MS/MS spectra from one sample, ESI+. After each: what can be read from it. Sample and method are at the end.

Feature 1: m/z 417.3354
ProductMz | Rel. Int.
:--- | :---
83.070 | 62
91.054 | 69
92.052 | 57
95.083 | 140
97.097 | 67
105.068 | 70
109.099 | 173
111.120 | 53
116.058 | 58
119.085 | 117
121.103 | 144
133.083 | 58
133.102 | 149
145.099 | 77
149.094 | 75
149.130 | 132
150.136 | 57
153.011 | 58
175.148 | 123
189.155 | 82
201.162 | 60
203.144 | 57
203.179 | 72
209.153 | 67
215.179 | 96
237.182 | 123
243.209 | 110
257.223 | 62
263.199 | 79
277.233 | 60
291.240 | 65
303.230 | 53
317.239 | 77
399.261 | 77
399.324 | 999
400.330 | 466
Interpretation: Composition C27H45O3+; not identified further. Class: Steroids and steroid derivatives. Confidence 1.00. Observed at 5.3 min.
Peaks:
  m/z 91.054 C7H7+
  m/z 119.085 C9H11+
  m/z 133.102 C10H13+
  m/z 175.148 C13H19+
  m/z 201.162 C15H21+
  m/z 203.179 C15H23+
  m/z 209.153 C13H21O2+
  m/z 215.179 C16H23+
  m/z 243.209 C18H27+
  m/z 263.199 C17H27O2+
  m/z 303.230 C20H31O2+
  m/z 399.324 C27H43O2+ loss of H2O
Candidates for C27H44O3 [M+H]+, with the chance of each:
  3-hydroxy-5-cholestenoic acid, CC(CCCC(C)C1CCC2C3CC=C4CC(O)CCC4(C)C3CCC12C)C(=O)O 7%
  Secalciferol, C=C1CCC(O)CC1=CC=C1CCCC2(C)C1CCC2C(C)CCC(O)C(C)(C)O 7%
  Tacalcitol, C=C1C(=CC=C2CCCC3(C)C2CCC3C(C)CCC(O)C(C)C)CC(O)CC1O 6%
  something else 80%

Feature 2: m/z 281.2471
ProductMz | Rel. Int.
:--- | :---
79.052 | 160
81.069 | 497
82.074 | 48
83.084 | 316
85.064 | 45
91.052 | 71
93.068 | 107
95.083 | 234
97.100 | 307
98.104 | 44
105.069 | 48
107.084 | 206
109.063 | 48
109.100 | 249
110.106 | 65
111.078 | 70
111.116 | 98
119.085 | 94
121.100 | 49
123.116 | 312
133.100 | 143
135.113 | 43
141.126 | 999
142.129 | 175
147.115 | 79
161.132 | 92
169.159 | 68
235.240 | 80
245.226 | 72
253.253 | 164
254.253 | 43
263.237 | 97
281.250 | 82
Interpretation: Composition C18H33O2+; not identified further. Confidence 1.00. Observed at 5.7 min.
Peaks:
  m/z 81.069 C6H9+
  m/z 85.064 C5H9O+
  m/z 97.100 C7H13+
  m/z 105.069 C8H9+
  m/z 111.116 C8H15+
  m/z 119.085 C9H11+
  m/z 123.116 C9H15+
  m/z 133.100 C10H13+
  m/z 141.126 C9H17O+
  m/z 169.159 C11H21O+
  m/z 245.226 C18H29+ loss of 2 H2O
  m/z 253.253 C17H33O+ loss of CO
  m/z 263.237 C18H31O+ loss of H2O

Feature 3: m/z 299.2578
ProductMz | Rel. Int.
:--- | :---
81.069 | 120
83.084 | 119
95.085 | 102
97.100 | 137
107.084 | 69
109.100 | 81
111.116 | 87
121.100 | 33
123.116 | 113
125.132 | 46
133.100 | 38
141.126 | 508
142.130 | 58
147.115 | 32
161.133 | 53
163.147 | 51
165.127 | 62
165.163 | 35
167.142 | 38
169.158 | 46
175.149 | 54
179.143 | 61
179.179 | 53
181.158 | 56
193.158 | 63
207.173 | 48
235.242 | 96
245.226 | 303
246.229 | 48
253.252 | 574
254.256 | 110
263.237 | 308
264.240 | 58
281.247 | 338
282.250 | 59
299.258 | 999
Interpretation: Composition C18H35O3+; not identified further. Class: Fatty Acyls. Confidence 1.00. Observed at 5.7 min.
Peaks:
  m/z 81.069 C6H9+
  m/z 83.084 C6H11+
  m/z 95.085 C7H11+
  m/z 97.100 C7H13+
  m/z 107.084 C8H11+
  m/z 109.100 C8H13+
  m/z 111.116 C8H15+
  m/z 121.100 C9H13+
  m/z 123.116 C9H15+
  m/z 125.132 C9H17+
  m/z 133.100 C10H13+
  m/z 141.126 C9H17O+
  m/z 147.115 C11H15+
  m/z 161.133 C12H17+
  m/z 163.147 C12H19+
  m/z 165.163 C12H21+
  m/z 167.142 C11H19O+
  m/z 169.158 C11H21O+
  m/z 179.179 C13H23+
  m/z 181.158 C12H21O+
  m/z 235.242 C17H31+ loss of CH2O2 + H2O
  m/z 245.226 C18H29+ loss of 3 H2O
  m/z 253.252 C17H33O+ loss of CH2O2
  m/z 263.237 C18H31O+ loss of 2 H2O
  m/z 281.247 C18H33O2+ loss of H2O
  m/z 299.258 precursor

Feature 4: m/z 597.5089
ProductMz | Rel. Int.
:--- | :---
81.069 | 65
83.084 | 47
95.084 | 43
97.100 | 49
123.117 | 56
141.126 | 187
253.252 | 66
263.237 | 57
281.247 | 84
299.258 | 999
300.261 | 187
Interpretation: Composition C36H69O6+; not identified further. Class: Fatty Acyls. Confidence 1.00. Observed at 5.7 min.
Peaks:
  m/z 81.069 C6H9+
  m/z 83.084 C6H11+
  m/z 95.084 C7H11+
  m/z 97.100 C7H13+
  m/z 123.117 C9H15+
  m/z 141.126 C9H17O+
  m/z 253.252 C17H33O+
  m/z 263.237 C18H31O+
  m/z 281.247 C18H33O2+
  m/z 299.258 C18H35O3+

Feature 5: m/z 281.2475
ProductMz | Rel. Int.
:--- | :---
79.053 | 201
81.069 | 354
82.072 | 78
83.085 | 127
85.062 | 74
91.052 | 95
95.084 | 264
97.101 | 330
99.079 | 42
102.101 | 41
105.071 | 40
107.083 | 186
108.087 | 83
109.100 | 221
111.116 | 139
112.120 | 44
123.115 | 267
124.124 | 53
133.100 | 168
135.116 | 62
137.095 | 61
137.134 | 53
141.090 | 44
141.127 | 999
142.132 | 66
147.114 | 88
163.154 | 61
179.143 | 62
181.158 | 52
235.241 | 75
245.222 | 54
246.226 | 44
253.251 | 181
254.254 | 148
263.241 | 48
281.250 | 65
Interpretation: Composition C18H33O2+; not identified further. Confidence 1.00. Observed at 5.7 min.
Peaks:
  m/z 81.069 C6H9+
  m/z 83.085 C6H11+
  m/z 97.101 C7H13+
  m/z 109.100 C8H13+
  m/z 111.116 C8H15+
  m/z 123.115 C9H15+
  m/z 133.100 C10H13+
  m/z 135.116 C10H15+
  m/z 137.095 C9H13O+
  m/z 141.090 C8H13O2+
  m/z 141.127 C9H17O+
  m/z 179.143 C12H19O+
  m/z 181.158 C12H21O+
  m/z 235.241 C17H31+ loss of CH2O2
  m/z 253.251 C17H33O+ loss of CO
  m/z 281.250 precursor

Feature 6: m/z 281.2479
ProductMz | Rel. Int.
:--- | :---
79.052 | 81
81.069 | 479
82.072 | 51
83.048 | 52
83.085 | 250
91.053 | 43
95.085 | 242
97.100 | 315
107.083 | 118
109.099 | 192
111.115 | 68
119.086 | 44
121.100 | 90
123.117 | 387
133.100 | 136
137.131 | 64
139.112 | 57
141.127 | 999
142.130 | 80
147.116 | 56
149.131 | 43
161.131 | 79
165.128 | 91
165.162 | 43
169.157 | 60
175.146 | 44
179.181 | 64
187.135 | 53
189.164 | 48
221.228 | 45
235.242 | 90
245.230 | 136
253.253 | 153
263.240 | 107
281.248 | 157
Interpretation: Composition C18H33O2+; not identified further. Confidence 1.00. Observed at 5.7 min.
Peaks:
  m/z 81.069 C6H9+
  m/z 83.085 C6H11+
  m/z 91.053 C7H7+
  m/z 95.085 C7H11+
  m/z 119.086 C9H11+
  m/z 121.100 C9H13+
  m/z 123.117 C9H15+
  m/z 133.100 C10H13+
  m/z 137.131 C10H17+
  m/z 141.127 C9H17O+
  m/z 147.116 C11H15+
  m/z 165.128 C11H17O+
  m/z 169.157 C11H21O+
  m/z 235.242 C17H31+ loss of CH2O2
  m/z 281.248 precursor

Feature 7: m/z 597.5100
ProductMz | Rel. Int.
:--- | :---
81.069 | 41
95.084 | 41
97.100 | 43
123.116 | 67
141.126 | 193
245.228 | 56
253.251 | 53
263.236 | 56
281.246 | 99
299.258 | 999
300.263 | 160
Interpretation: Composition C36H69O6+; not identified further. Confidence 1.00. Observed at 5.7 min.
Peaks:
  m/z 81.069 C6H9+
  m/z 95.084 C7H11+
  m/z 123.116 C9H15+
  m/z 141.126 C9H17O+
  m/z 253.251 C17H33O+
  m/z 263.236 C18H31O+
  m/z 281.246 C18H33O2+
  m/z 299.258 C18H35O3+

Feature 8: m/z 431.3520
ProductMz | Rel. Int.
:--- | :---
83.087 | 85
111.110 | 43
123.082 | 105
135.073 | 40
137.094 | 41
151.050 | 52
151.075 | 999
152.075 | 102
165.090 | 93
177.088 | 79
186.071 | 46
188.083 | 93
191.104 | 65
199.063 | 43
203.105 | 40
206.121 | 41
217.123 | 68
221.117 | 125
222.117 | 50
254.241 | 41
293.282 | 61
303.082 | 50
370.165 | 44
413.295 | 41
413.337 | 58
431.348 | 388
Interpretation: Composition C28H47O3+; not identified further. Confidence 0.90. Observed at 5.9 min.
Peaks:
  m/z 151.075 C9H11O2+
  m/z 165.090 C10H13O2+
  m/z 203.105 C13H15O2+
  m/z 221.117 C13H17O3+
  m/z 293.282 C20H37O+
  m/z 431.348 precursor

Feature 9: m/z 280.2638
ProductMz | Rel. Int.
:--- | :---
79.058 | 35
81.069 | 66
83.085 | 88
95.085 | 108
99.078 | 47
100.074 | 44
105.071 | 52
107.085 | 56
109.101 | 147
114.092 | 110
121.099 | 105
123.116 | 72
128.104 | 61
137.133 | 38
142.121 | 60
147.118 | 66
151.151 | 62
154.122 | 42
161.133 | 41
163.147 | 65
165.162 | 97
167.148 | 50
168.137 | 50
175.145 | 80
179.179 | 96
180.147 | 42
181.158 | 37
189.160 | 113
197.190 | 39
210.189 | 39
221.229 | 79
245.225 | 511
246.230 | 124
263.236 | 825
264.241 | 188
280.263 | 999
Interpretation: Composition C18H34NO+; not identified further. Confidence 0.95. Observed at 5.9 min.
Peaks:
  m/z 81.069 C6H9+
  m/z 83.085 C6H11+
  m/z 95.085 C7H11+
  m/z 107.085 C8H11+
  m/z 109.101 C8H13+
  m/z 123.116 C9H15+
  m/z 154.122 C9H16NO+
  m/z 163.147 C12H19+
  m/z 165.162 C12H21+
  m/z 168.137 C10H18NO+
  m/z 179.179 C13H23+
  m/z 181.158 C12H21O+ loss of C6H13N
  m/z 197.190 C13H25O+ loss of C5H9N
  m/z 245.225 C18H29+ loss of H2O + NH3
  m/z 263.236 C18H31O+ loss of NH3
  m/z 280.263 precursor

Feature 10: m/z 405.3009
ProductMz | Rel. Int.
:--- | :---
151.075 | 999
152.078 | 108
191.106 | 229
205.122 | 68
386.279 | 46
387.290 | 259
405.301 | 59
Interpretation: Composition C25H41O4+; not identified further. Class: Prenol lipids. Confidence 1.00. Observed at 5.9 min.
Peaks:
  m/z 151.075 C9H11O2+
  m/z 191.106 C12H15O2+
  m/z 205.122 C13H17O2+
  m/z 387.290 C25H39O3+ loss of H2O
  m/z 405.301 precursor

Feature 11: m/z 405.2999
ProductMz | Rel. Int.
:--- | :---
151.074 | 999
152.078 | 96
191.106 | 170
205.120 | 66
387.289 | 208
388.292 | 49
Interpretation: Composition C25H41O4+; not identified further. Class: Prenol lipids. Confidence 1.00. Observed at 6.0 min.
Peaks:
  m/z 151.074 C9H11O2+
  m/z 191.106 C12H15O2+
  m/z 205.120 C13H17O2+
  m/z 387.289 C25H39O3+ loss of H2O

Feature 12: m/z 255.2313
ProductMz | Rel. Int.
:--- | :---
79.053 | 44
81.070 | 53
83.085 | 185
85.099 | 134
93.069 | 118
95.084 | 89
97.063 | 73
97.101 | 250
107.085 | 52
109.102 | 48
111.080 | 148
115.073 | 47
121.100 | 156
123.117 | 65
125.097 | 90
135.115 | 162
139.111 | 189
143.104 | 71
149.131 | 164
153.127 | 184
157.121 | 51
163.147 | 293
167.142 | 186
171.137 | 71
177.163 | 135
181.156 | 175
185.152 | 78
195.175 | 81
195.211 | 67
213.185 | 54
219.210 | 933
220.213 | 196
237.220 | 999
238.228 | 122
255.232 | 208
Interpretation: Composition C16H31O2+; not identified further. Confidence 1.00. Observed at 6.3 min.
Peaks:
  m/z 79.053 C6H7+
  m/z 81.070 C6H9+
  m/z 83.085 C6H11+
  m/z 93.069 C7H9+
  m/z 97.063 C6H9O+
  m/z 97.101 C7H13+
  m/z 107.085 C8H11+
  m/z 109.102 C8H13+
  m/z 111.080 C7H11O+
  m/z 121.100 C9H13+
  m/z 123.117 C9H15+
  m/z 139.111 C9H15O+
  m/z 153.127 C10H17O+
  m/z 157.121 C9H17O2+ loss of C7H14
  m/z 167.142 C11H19O+ loss of C5H12O
  m/z 171.137 C10H19O2+ loss of C6H12
  m/z 177.163 C13H21+ loss of C3H10O2
  m/z 195.211 C14H27+ loss of C2H4O2
  m/z 213.185 C13H25O2+ loss of C3H6
  m/z 219.210 C16H27+ loss of 2 H2O
  m/z 237.220 C16H29O+ loss of H2O
  m/z 255.232 precursor

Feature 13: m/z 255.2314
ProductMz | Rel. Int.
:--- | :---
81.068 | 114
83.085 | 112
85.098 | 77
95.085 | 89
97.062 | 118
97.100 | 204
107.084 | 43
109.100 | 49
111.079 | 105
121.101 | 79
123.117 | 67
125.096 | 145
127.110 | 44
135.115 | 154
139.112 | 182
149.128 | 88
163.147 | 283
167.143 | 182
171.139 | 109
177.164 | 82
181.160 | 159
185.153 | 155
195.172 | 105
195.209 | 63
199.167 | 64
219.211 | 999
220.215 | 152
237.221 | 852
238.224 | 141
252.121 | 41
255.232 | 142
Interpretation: Composition C16H31O2+; not identified further. Confidence 1.00. Observed at 6.3 min.
Peaks:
  m/z 83.085 C6H11+
  m/z 95.085 C7H11+
  m/z 97.100 C7H13+
  m/z 109.100 C8H13+
  m/z 121.101 C9H13+
  m/z 123.117 C9H15+
  m/z 125.096 C8H13O+
  m/z 135.115 C10H15+
  m/z 167.143 C11H19O+ loss of C5H12O
  m/z 177.164 C13H21+ loss of C3H10O2
  m/z 185.153 C11H21O2+ loss of C5H10
  m/z 195.209 C14H27+ loss of C2H4O2
  m/z 219.211 C16H27+ loss of 2 H2O
  m/z 237.221 C16H29O+ loss of H2O
  m/z 255.232 precursor

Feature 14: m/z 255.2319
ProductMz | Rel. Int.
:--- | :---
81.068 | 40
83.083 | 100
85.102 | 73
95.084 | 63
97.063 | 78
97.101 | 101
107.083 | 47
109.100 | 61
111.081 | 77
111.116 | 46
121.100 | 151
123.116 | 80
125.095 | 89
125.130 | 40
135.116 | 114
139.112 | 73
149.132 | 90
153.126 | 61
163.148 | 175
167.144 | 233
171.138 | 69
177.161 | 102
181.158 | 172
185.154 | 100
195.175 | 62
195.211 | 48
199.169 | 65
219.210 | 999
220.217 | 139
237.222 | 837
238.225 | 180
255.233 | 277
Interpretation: Composition C16H31O2+; not identified further. Confidence 1.00. Observed at 6.3 min.
Peaks:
  m/z 95.084 C7H11+
  m/z 97.101 C7H13+
  m/z 111.081 C7H11O+
  m/z 111.116 C8H15+
  m/z 121.100 C9H13+
  m/z 123.116 C9H15+
  m/z 125.095 C8H13O+
  m/z 135.116 C10H15+
  m/z 153.126 C10H17O+
  m/z 171.138 C10H19O2+ loss of C6H12
  m/z 181.158 C12H21O+ loss of C4H10O
  m/z 195.175 C13H23O+ loss of C3H8O
  m/z 195.211 C14H27+ loss of C2H4O2
  m/z 199.169 C12H23O2+ loss of C4H8
  m/z 219.210 C16H27+ loss of 2 H2O
  m/z 237.222 C16H29O+ loss of H2O
  m/z 255.233 precursor

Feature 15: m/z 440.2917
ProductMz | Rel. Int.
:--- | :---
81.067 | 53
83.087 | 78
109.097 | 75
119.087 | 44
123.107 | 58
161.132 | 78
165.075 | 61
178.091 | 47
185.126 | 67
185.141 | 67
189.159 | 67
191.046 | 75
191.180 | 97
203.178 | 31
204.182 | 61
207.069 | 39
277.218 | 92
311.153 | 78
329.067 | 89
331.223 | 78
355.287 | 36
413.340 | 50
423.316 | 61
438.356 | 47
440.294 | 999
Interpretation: Not annotated. Observed at 6.3 min.

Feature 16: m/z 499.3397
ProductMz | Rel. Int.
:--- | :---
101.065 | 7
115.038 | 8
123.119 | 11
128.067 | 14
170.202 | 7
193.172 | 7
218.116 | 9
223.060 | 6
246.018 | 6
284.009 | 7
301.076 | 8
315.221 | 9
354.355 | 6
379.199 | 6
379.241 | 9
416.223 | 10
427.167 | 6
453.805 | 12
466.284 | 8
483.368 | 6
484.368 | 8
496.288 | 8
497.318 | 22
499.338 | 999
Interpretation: No annotation. Observed at 6.5 min.

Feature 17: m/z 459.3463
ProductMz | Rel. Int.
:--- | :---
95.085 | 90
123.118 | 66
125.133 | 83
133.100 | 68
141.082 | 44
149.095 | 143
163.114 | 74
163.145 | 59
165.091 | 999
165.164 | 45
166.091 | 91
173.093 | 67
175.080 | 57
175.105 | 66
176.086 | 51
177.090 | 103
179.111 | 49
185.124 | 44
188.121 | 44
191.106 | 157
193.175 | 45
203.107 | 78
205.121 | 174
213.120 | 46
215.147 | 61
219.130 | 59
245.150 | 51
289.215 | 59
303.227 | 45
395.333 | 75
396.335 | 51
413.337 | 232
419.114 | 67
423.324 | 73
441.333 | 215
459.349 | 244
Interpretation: Ion C29H47O4+, likely [M+H]+ of C29H46O4; structure open. Class: Prenol lipids. Confidence 0.91. Observed at 6.5 min.
Peaks:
  m/z 95.085 C7H11+
  m/z 133.100 C10H13+
  m/z 149.095 C10H13O+
  m/z 165.091 C10H13O2+
  m/z 165.164 C12H21+
  m/z 177.090 C11H13O2+
  m/z 191.106 C12H15O2+
  m/z 205.121 C13H17O2+
  m/z 289.215 C19H29O2+
  m/z 423.324 C29H43O2+ loss of 2 H2O
  m/z 441.333 C29H45O3+ loss of H2O
  m/z 459.349 precursor
Candidates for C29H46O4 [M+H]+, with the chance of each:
  Cc1c(C)c2c(c(C=O)c1O)CCC(C)(C(=O)CCC(C)CCCC(C)CCCC(C)C)O2 18%
  CC(=CCCC(C)CCCC(C)CCCC1(C)CCc2c(C)c(O)c(C)c(C)c2O1)C(=O)O (in silico) 10%
  something else 72%

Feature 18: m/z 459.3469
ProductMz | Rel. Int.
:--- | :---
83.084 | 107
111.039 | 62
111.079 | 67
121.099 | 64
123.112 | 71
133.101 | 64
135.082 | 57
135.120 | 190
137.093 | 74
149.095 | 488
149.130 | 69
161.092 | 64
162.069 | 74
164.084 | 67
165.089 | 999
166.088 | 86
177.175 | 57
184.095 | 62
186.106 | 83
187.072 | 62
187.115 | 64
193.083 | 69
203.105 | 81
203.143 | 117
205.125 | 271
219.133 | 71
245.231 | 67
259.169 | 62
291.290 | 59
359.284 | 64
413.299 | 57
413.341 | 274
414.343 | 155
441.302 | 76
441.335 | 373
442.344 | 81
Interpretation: Composition C29H47O4+; not identified further. Class: Prenol lipids. Confidence 0.99. Observed at 6.5 min.
Peaks:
  m/z 83.084 C6H11+
  m/z 133.101 C10H13+
  m/z 149.095 C10H13O+
  m/z 165.089 C10H13O2+
  m/z 203.105 C13H15O2+
  m/z 203.143 C14H19O+
  m/z 259.169 C17H23O2+
  m/z 413.341 C28H45O2+ loss of CH2O2
  m/z 441.335 C29H45O3+ loss of H2O

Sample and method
Source: Homo sapiens
Mass spectrometer: maXis
Extract: methanol-water (1:1)
Clinical group: healthy
Material: feces
Method: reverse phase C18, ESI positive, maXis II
Title: twin study
